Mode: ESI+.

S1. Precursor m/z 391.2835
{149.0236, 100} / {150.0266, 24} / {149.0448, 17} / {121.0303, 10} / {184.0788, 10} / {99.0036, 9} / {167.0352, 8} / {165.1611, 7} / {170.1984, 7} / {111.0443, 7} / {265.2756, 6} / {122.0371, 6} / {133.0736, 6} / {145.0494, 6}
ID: C24H39O4+; most likely C24H38O4 as [M+H]+. No structure assigned. Likely class: Benzene and substituted derivatives. Confidence 0.96. RT = 9.8 min

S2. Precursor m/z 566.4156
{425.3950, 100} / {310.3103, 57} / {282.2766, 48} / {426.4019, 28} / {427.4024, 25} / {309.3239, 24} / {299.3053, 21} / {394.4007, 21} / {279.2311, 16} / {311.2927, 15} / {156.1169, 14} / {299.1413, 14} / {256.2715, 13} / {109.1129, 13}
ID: LPE 24:0, C29H60NO7P, [M+H]+; lysophosphatidylethanolamine by its class-specific fragments. RT = 9.9 min

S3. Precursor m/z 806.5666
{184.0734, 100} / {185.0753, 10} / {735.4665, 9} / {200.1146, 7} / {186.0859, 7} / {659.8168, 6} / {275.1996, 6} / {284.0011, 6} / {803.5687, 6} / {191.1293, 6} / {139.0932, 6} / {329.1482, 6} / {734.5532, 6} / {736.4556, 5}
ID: phosphatidylcholine; PC 38:6; C46H80NO8P; [M+H]+. RT = 10.6 min

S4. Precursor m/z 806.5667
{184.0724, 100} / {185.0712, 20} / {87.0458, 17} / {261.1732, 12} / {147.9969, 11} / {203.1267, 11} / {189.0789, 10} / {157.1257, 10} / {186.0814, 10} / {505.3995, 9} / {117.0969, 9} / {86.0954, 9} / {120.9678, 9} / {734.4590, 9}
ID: Peaks explained: 203.1267 C10H19O4+, 184.0724 C5H15NO4P+. Fragments are those of a phosphatidylcholine. Mass fits PC 38:6, C46H80NO8P, as [M+H]+. RT = 10.6 min

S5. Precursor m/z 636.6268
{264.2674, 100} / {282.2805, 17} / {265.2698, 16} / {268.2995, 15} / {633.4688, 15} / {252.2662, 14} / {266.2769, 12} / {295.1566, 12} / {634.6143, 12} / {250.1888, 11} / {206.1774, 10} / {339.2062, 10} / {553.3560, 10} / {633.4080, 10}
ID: [M+H]+ of Cer 18:1;O2/23:0, C41H81NO3 (rule-based lipid annotation). RT = 10.7 min

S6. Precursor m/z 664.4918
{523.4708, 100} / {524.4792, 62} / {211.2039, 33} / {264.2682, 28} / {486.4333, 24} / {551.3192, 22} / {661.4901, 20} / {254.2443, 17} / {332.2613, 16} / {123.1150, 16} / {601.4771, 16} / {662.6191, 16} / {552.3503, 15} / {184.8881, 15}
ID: Level 3: PE 30:0 | C35H70NO8P | [M+H]+. Only the total of carbons and double bonds is known. RT = 10.9 min

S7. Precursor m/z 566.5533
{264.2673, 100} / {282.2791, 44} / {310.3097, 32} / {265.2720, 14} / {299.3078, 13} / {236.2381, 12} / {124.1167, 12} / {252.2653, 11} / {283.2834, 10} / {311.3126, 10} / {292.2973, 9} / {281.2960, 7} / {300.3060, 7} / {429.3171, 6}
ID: ceramide; Cer 18:1;O2/18:0; C36H71NO3; [M+H]+. RT = 11.0 min

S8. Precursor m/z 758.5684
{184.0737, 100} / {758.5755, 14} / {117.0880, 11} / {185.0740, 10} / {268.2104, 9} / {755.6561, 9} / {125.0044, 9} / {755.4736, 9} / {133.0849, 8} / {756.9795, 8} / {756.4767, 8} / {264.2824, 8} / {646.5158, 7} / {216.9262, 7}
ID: Lipid: PC 34:2 (C42H80NO8P, [M+H]+). RT = 12.4 min

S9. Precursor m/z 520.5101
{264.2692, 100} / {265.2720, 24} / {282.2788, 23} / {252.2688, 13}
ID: Peaks explained: 282.2788 C18H36NO+, 264.2692 C18H34N+, 252.2688 C17H34N+. Lipid: Cer 18:1;O2/16:0 (C34H67NO3, [M+H-H2O]+). RT = 12.6 min

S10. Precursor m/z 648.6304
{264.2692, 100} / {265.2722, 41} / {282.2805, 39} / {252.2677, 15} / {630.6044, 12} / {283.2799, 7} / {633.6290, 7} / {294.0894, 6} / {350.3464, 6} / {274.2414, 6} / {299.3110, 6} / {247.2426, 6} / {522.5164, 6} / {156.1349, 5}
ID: Main product ions: 282.2805 C18H36NO+, 264.2692 C18H34N+, 252.2677 C17H34N+, 247.2426 C18H31+. ceramide; Cer 18:1;O2/24:1; C42H81NO3; [M+H]+. RT = 12.7 min

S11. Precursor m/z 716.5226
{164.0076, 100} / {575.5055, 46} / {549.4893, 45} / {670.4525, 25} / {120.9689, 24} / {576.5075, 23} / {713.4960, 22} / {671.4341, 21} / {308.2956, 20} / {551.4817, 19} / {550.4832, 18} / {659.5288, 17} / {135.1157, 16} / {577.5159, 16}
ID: Assigned ions: 575.5055 C37H67O4+, 550.4832 C34H64NO4+, 549.4893 C35H65O4+, 308.2956 C20H38NO+, 135.1157 C10H15+, 120.9689 C2H2O4P+. [M+H]+ of PE 34:2, C39H74NO8P (rule-based lipid annotation). RT = 13.0 min

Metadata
Source given for the study: Homo sapiens
MS platform: maXis
Preparation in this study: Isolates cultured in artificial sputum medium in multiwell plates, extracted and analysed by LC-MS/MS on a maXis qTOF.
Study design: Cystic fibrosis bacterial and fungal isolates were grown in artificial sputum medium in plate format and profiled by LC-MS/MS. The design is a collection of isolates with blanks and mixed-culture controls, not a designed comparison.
Medium: artificial sputum medium
Material: culture
Title: CF Strains ASM Media
